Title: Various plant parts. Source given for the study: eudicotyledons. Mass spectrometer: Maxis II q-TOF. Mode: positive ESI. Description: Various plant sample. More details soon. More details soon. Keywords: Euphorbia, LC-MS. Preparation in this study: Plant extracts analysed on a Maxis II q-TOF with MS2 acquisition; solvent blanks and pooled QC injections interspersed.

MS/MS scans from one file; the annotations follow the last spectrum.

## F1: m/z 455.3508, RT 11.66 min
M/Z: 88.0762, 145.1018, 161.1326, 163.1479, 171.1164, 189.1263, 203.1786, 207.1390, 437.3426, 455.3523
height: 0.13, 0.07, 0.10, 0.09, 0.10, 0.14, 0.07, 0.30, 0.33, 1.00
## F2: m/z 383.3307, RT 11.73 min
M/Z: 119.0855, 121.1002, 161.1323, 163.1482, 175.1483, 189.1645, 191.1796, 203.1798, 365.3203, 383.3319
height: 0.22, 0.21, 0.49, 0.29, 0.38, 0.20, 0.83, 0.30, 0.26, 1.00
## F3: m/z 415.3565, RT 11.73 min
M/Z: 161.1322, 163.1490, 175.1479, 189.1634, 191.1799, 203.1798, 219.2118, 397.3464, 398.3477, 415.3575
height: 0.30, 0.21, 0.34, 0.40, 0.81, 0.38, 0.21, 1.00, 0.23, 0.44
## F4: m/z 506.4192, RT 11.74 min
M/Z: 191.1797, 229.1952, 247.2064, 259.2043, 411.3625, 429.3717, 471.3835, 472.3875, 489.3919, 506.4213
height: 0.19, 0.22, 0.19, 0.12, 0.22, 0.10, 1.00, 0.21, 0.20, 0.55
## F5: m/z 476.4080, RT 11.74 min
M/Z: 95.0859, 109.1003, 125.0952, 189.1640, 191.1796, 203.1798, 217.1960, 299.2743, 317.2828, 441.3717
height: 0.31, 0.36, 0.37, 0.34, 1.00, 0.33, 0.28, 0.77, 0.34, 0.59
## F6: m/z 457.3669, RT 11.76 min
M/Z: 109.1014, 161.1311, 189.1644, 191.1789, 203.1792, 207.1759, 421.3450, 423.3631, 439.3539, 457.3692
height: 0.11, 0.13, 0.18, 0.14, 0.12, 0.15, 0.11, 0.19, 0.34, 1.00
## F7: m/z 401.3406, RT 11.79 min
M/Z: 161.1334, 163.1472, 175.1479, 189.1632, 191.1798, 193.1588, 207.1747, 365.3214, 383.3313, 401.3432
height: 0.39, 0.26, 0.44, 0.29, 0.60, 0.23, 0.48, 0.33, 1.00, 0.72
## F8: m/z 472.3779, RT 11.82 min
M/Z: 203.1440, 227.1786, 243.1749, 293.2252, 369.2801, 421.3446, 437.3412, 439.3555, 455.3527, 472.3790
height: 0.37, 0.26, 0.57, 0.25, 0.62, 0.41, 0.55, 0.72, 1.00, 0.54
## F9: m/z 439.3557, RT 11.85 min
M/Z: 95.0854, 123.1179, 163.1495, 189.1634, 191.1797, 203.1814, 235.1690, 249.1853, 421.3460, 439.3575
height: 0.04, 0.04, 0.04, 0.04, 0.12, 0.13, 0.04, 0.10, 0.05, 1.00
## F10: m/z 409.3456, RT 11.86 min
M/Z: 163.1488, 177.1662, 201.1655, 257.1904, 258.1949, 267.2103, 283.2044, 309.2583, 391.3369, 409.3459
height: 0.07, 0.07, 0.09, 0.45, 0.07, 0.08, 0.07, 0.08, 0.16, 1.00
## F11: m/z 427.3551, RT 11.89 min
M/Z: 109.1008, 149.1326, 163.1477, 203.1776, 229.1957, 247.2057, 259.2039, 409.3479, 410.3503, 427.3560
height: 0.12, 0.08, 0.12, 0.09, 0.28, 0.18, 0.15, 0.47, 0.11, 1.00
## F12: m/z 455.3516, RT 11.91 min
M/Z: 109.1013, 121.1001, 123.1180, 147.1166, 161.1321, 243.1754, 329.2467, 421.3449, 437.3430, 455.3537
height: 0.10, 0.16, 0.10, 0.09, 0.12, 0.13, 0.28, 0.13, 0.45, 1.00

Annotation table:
F1 (455.3508): Ion formula C30H47O3+; adduct and structure open.
Fragment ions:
- 145.1018 C11H13+
- 171.1164 C13H15+
- 189.1263 C13H17O+
- 203.1786 C15H23+
- 207.1390 C13H19O2+
- 437.3426 C30H45O2+ (loss of H2O)
- 455.3523 precursor
F2 (383.3307): Ion formula C27H43O+; adduct and structure open.
Fragment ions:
- 119.0855 C9H11+
- 189.1645 C14H21+
- 191.1796 C14H23+
- 203.1798 C15H23+
- 365.3203 C27H41+ (loss of H2O)
- 383.3319 precursor
F3 (415.3565): Ion formula C28H47O2+; adduct and structure open.
Fragment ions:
- 189.1634 C14H21+
- 191.1799 C14H23+
- 203.1798 C15H23+
- 219.2118 C16H27+
- 397.3464 C28H45O+ (loss of H2O)
- 415.3575 precursor
F4 (506.4192): Ion formula C31H56NO4+; adduct and structure open.
Fragment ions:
- 191.1797 C14H23+
- 229.1952 C17H25+
- 247.2064 C17H27O+
- 259.2043 C18H27O+
- 411.3625 C29H47O+ (loss of C2H9NO3)
- 429.3717 C29H49O2+ (loss of C2H7NO2)
- 471.3835 C31H51O3+ (loss of H2O + NH3)
- 489.3919 C31H53O4+ (loss of NH3)
- 506.4213 precursor
F5 (476.4080): Ion formula C30H54NO3+; adduct and structure open.
Fragment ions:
- 95.0859 C7H11+
- 109.1003 C8H13+
- 125.0952 C8H13O+
- 189.1640 C14H21+
- 191.1796 C14H23+
- 203.1798 C15H23+
- 217.1960 C16H25+
- 299.2743 C22H35+
- 317.2828 C22H37O+
- 441.3717 C30H49O2+ (loss of H2O + NH3)
F6 (457.3669): Ion formula C30H49O3+; adduct and structure open.
Fragment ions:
- 109.1014 C8H13+
- 189.1644 C14H21+
- 191.1789 C14H23+
- 203.1792 C15H23+
- 207.1759 C14H23O+
- 421.3450 C30H45O+ (loss of 2 H2O)
- 439.3539 C30H47O2+ (loss of H2O)
- 457.3692 precursor
F7 (401.3406): Ion C27H45O2+, likely [M+H]+ of C27H44O2; structure open.
Ranked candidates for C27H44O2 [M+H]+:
- CC1(C)C(O)CCC2(C)C1CCC1(C)C2CCC2C1(C)CCC1(C)CCC3OC321 (10%)
- CC12CCC(=O)C1C1CCC3C4(C)CCC(O)C(C)(C)C4CCC3(C)C1(C)CC2 (9%)
- not listed (81%)
Fragment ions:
- 189.1632 C14H21+
- 191.1798 C14H23+
- 193.1588 C13H21O+
- 207.1747 C14H23O+
- 365.3214 C27H41+ (loss of 2 H2O)
- 383.3313 C27H43O+ (loss of H2O)
- 401.3432 precursor
F8 (472.3779): Ion formula C30H50NO3+; adduct and structure open.
Fragment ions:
- 203.1440 C14H19O+
- 227.1786 C17H23+
- 243.1749 C17H23O+
- 369.2801 C25H37O2+
- 437.3412 C30H45O2+ (loss of H2O + NH3)
- 455.3527 C30H47O3+ (loss of NH3)
- 472.3790 precursor
F9 (439.3557): Ion formula C30H47O2+; adduct and structure open.
Fragment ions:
- 95.0854 C7H11+
- 189.1634 C14H21+
- 191.1797 C14H23+
- 203.1814 C15H23+
- 235.1690 C15H23O2+
- 249.1853 C16H25O2+
- 421.3460 C30H45O+ (loss of H2O)
- 439.3575 precursor
F10 (409.3456): Ion formula probably C29H45O+. This ion alone may not settle the call.
Fragment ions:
- 201.1655 C15H21+
- 257.1904 C18H25O+
- 267.2103 C20H27+
- 283.2044 C20H27O+
- 309.2583 C23H33+
- 391.3369 C29H43+ (loss of H2O)
- 409.3459 precursor
F11 (427.3551): Ion formula C29H47O2+; adduct and structure open.
Fragment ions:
- 109.1008 C8H13+
- 203.1776 C15H23+
- 229.1957 C17H25+
- 247.2057 C17H27O+
- 259.2039 C18H27O+
- 409.3479 C29H45O+ (loss of H2O)
- 427.3560 precursor
F12 (455.3516): Ion formula C30H47O3+; adduct and structure open.
Fragment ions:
- 109.1013 C8H13+
- 243.1754 C17H23O+
- 329.2467 C22H33O2+
- 437.3430 C30H45O2+ (loss of H2O)
- 455.3537 precursor
